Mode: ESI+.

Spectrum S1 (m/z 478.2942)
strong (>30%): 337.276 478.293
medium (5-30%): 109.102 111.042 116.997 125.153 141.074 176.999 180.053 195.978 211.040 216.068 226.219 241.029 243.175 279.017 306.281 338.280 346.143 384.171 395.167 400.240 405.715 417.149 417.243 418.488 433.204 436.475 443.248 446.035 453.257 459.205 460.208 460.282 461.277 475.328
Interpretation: Level 3: LPE 18:2 | C23H44NO7P | [M+H]+. Retention 340 s.
Peak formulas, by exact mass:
- 109.102 C8H13+
- 243.175 C17H23O+
- 306.281 C20H36NO+
- 337.276 C21H37O3+
- 417.243 C21H38O6P+ (loss of C2H7NO)
- 460.282 C23H43NO6P+ (loss of H2O)
- 478.293 C23H45NO7P+ precursor

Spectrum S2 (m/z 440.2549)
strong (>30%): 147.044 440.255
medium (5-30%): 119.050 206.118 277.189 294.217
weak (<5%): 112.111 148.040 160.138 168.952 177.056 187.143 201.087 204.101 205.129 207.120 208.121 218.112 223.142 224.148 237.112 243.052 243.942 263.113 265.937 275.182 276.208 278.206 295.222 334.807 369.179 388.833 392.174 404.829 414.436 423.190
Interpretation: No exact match. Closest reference: Dicoumaroyl Spermidine, O=C(C=Cc1ccc(O)cc1)NCCCCNCCCNC(=O)C=Cc1ccc(O)cc1 ([M+H]+ 438.2387), shifted by +2.0157 (+H2). (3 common, 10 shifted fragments) Likely C25H33N3O4, observed as [M+H]+. The scaffold is a hypothesis. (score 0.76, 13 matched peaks). Retention 160 s.
Peak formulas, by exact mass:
- 119.050 C8H7O+
- 147.044 C9H7O2+
- 148.040 C8H6NO2+
- 204.101 C12H14NO2+
- 206.118 C12H16NO2+
- 276.208 C16H26N3O+
- 277.189 C16H25N2O2+
- 294.217 C16H28N3O2+
- 440.255 C25H34N3O4+ precursor

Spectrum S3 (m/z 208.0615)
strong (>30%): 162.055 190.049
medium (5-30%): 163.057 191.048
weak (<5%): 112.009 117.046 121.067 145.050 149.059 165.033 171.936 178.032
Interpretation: Likely formula C10H9NO4 ([M+H]+, ion C10H10NO4+). Confidence 0.96. Retention 89 s.
Peak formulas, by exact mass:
- 162.055 C9H8NO2+ (loss of CH2O2)
- 190.049 C10H8NO3+ (loss of H2O)
Structure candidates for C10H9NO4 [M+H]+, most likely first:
- 2-(6-hydroxy-2-oxo-1,3-dihydroindol-3-yl)acetic acid, O=C(O)CC1C(=O)Nc2cc(O)ccc21: 0.08
- 2-(7-hydroxy-2-oxo-1,3-dihydroindol-3-yl)acetic acid, O=C(O)CC1C(=O)Nc2c(O)cccc21: 0.07
- 2-(5-hydroxy-2-oxo-1,3-dihydroindol-3-yl)acetic acid, O=C(O)CC1C(=O)Nc2ccc(O)cc21 (in silico): 0.05
- other: 0.80

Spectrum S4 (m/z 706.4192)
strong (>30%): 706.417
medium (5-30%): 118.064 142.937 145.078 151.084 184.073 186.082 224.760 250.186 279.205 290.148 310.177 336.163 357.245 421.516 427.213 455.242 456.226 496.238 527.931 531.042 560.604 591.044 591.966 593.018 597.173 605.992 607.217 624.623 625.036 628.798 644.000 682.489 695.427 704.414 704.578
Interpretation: Not annotated. Retention 285 s.

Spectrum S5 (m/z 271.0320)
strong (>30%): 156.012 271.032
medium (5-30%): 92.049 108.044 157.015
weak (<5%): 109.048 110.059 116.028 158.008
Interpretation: Putatively sulfamethizole (C9H10N4O2S2, [M+H]+): Cc1nnc(NS(=O)(=O)c2ccc(N)cc2)s1 Isomers are not excluded. (Benzene and substituted derivatives). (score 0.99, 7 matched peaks). Retention 134 s.
Peak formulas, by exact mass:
- 92.049 C6H6N+ from *c1ccc(N)cc1
- 108.044 C6H6NO+
- 116.028 C3H6N3S+
- 156.012 C6H6NO2S+ from *S(=O)(=O)c1ccc(N)cc1
- 158.008 C6H8NS2+
- 271.032 C9H11N4O2S2+ precursor

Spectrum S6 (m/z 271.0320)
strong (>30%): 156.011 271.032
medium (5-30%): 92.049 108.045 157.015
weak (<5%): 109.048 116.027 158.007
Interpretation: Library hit: sulfamethizole; C9H10N4O2S2; [M+H]+; Cc1nnc(NS(=O)(=O)c2ccc(N)cc2)s1. Class: Benzenoids > Benzene and substituted derivatives. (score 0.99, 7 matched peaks). Retention 133 s.
Peak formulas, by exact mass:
- 92.049 C6H6N+ from *c1ccc(N)cc1
- 108.045 C6H6NO+
- 116.027 C3H6N3S+
- 156.011 C6H6NO2S+ from *S(=O)(=O)c1ccc(N)cc1
- 271.032 C9H11N4O2S2+ precursor

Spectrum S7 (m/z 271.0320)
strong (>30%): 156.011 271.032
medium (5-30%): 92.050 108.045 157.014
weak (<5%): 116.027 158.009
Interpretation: Level 2: sulfamethizole | C9H10N4O2S2 | [M+H]+ | Cc1nnc(NS(=O)(=O)c2ccc(N)cc2)s1. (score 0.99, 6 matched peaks). Retention 132 s.
Peak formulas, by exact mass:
- 92.050 C6H6N+ from *c1ccc(N)cc1
- 108.045 C6H6NO+
- 116.027 C3H6N3S+
- 156.011 C6H6NO2S+ from *S(=O)(=O)c1ccc(N)cc1
- 158.009 C6H8NS2+
- 271.032 C9H11N4O2S2+ precursor

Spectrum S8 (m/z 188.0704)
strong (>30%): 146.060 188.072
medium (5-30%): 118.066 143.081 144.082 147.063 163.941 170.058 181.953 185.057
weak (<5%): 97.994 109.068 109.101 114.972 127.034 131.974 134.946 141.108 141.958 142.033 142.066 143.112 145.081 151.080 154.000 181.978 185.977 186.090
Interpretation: Composition C11H10NO2+; not identified further. Confidence 0.99. Retention 59 s.
Peak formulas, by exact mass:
- 118.066 C8H8N+ (loss of C3H2O2)
- 142.066 C10H8N+ (loss of CH2O2)
- 144.082 C10H10N+ (loss of CO2)
- 146.060 C9H8NO+ (loss of C2H2O)
- 188.072 C11H10NO2+ precursor

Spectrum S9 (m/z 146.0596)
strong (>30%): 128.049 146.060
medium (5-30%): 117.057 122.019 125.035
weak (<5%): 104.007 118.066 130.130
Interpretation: Composition C9H8NO+; not identified further. Possibly formed in the source. Confidence 1.00. Retention 130 s.
Peak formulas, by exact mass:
- 118.066 C8H8N+ (loss of CO)
- 128.049 C9H6N+ (loss of H2O)
- 146.060 C9H8NO+ precursor

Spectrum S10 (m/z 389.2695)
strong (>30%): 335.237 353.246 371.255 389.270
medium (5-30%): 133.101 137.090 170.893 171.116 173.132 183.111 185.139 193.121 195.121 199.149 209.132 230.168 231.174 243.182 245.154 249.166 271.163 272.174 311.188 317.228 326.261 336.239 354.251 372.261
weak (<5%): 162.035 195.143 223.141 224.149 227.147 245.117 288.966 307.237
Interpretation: Composition C24H37O4+; not identified further. Class: Steroids and steroid derivatives. Confidence 1.00. Retention 254 s.
Peak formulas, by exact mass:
- 133.101 C10H13+
- 171.116 C13H15+
- 173.132 C13H17+
- 193.121 C12H17O2+
- 199.149 C15H19+
- 209.132 C16H17+
- 231.174 C16H23O+
- 245.117 C15H17O3+
- 245.154 C16H21O2+
- 317.228 C24H29+ (loss of H8O4)
- 335.237 C24H31O+ (loss of 3 H2O)
- 353.246 C24H33O2+ (loss of 2 H2O)
- 371.255 C24H35O3+ (loss of H2O)
- 389.270 C24H37O4+ precursor
Structure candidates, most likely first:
- 3,12-Diketocholanic acid, CC(CCC(=O)O)C1CCC2C3CCC4CC(=O)CCC4(C)C3CC(=O)C12C as [M+H]+: 0.21
- 3,7-Diketocholanic acid, CC(CCC(=O)O)C1CCC2C3C(=O)CC4CC(=O)CCC4(C)C3CCC12C as [M+H]+: 0.08
- 7-Ketodeoxycholic acid, CC(CCC(=O)O)C1CCC2C3C(=O)CC4CC(O)CCC4(C)C3CC(O)C12C as [M+H-H2O]+: 0.04
- other: 0.67

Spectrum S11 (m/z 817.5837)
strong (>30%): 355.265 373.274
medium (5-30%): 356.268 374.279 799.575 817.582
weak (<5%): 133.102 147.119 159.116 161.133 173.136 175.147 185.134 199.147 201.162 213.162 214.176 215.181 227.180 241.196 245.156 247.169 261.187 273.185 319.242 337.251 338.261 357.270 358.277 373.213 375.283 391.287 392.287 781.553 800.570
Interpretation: Composition C48H81O10+; not identified further. Class: Steroids and steroid derivatives. Confidence 1.00. Retention 273 s.
Peak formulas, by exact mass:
- 355.265 C24H35O2+
- 373.274 C24H37O3+
- 391.287 C24H39O4+
- 799.575 C48H79O9+ (loss of H2O)
- 817.582 C48H81O10+ precursor
Structure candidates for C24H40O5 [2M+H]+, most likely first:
- cholic acid, CC(CCC(=O)O)C1CCC2C3C(O)CC4CC(O)CCC4(C)C3CC(O)C12C: 0.30
- other: 0.70

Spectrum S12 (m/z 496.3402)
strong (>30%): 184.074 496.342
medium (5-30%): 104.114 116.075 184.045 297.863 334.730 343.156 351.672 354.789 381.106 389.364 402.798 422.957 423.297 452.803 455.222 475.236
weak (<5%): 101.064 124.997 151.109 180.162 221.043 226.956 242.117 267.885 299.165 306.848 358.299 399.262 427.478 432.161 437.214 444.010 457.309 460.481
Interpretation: Composition C24H51NO7P+; not identified further. Confidence 0.98. Retention 357 s.
Peak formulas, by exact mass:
- 184.074 C5H15NO4P+
- 389.364 C23H49O4+
- 496.342 C24H51NO7P+ precursor

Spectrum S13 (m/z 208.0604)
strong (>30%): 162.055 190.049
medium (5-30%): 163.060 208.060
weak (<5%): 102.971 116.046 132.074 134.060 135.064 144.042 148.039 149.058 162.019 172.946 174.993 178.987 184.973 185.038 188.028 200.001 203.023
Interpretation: Likely formula C10H9NO4 ([M+H]+, ion C10H10NO4+). Confidence 0.97. Retention 90 s.
Peak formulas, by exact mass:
- 162.055 C9H8NO2+ (loss of CH2O2)
- 190.049 C10H8NO3+ (loss of H2O)
- 208.060 C10H10NO4+ precursor
Structure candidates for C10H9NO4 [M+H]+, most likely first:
- 2-(6-hydroxy-2-oxo-1,3-dihydroindol-3-yl)acetic acid, O=C(O)CC1C(=O)Nc2cc(O)ccc21: 0.08
- 2-(7-hydroxy-2-oxo-1,3-dihydroindol-3-yl)acetic acid, O=C(O)CC1C(=O)Nc2c(O)cccc21: 0.07
- 2-(5-hydroxy-2-oxo-1,3-dihydroindol-3-yl)acetic acid, O=C(O)CC1C(=O)Nc2ccc(O)cc21 (in silico): 0.05
- other: 0.80

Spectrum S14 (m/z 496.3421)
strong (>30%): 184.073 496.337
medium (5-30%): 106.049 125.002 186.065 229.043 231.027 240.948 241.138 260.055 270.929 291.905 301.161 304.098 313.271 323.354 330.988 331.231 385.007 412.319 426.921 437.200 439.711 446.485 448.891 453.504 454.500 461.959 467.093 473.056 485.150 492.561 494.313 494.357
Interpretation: Composition C24H51NO7P+; not identified further. Class: Glycerophospholipids. Confidence 0.94. Retention 356 s.
Peak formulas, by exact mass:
- 106.049 C3H8NO3+
- 184.073 C5H15NO4P+
- 412.319 C20H47NO5P+ (loss of C4H4O2)
- 496.337 C24H51NO7P+ precursor

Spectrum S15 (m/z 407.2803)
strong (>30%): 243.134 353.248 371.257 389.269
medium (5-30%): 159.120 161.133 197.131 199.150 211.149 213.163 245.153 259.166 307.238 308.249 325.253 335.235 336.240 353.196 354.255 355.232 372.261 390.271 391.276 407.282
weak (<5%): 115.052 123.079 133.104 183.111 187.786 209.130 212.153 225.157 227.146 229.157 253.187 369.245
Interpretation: Composition C24H39O5+; not identified further. Class: Steroids and steroid derivatives. Confidence 1.00. Retention 255 s.
Peak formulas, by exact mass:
- 161.133 C12H17+
- 197.131 C15H17+
- 211.149 C16H19+
- 213.163 C16H21+
- 229.157 C16H21O+
- 245.153 C16H21O2+
- 325.253 C23H33O+ (loss of CH6O4)
- 335.235 C24H31O+ (loss of H8O4)
- 353.248 C24H33O2+ (loss of 3 H2O)
- 371.257 C24H35O3+ (loss of 2 H2O)
- 389.269 C24H37O4+ (loss of H2O)
- 407.282 C24H39O5+ precursor

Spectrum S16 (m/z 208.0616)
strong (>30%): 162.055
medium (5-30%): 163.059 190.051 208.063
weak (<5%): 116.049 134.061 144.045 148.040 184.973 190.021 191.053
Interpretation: Likely formula C10H9NO4 ([M+H]+, ion C10H10NO4+). Confidence 0.98. Retention 96 s.
Peak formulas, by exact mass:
- 144.045 C9H6NO+ (loss of CH2O2 + H2O)
- 162.055 C9H8NO2+ (loss of CH2O2)
- 190.051 C10H8NO3+ (loss of H2O)
- 208.063 C10H10NO4+ precursor
Structure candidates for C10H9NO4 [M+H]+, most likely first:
- 2-(6-hydroxy-2-oxo-1,3-dihydroindol-3-yl)acetic acid, O=C(O)CC1C(=O)Nc2cc(O)ccc21: 0.08
- 2-(7-hydroxy-2-oxo-1,3-dihydroindol-3-yl)acetic acid, O=C(O)CC1C(=O)Nc2c(O)cccc21: 0.07
- 2-(5-hydroxy-2-oxo-1,3-dihydroindol-3-yl)acetic acid, O=C(O)CC1C(=O)Nc2ccc(O)cc21 (in silico): 0.05
- other: 0.80

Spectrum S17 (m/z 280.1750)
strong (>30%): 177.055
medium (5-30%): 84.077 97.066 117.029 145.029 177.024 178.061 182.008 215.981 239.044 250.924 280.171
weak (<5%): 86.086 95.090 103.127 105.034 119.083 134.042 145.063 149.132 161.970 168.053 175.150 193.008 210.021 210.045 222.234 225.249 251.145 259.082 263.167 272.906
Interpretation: No confident match or formula. Retention 101 s.

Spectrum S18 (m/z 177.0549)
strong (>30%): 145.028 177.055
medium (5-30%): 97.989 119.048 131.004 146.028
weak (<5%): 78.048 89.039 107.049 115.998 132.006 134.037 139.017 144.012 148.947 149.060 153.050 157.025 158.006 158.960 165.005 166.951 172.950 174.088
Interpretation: Likely formula C10H8O3 ([M+H]+, ion C10H9O3+). Confidence 0.93. Retention 158 s.
Peak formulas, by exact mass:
- 89.039 C7H5+ (loss of C3H4O3)
- 107.049 C7H7O+ (loss of C3H2O2)
- 145.028 C9H5O2+ (loss of CH4O)
- 177.055 C10H9O3+ precursor

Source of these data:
Organism or sample type: Homo sapiens
Mass spectrometer: impact
Study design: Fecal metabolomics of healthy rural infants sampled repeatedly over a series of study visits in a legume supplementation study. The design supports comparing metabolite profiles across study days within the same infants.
Extract: ethanol-water (9:1)
Time: day 24
Material: feces
Clinical group: healthy
Method: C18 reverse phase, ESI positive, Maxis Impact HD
Data set: Malawi Legume Study
Repository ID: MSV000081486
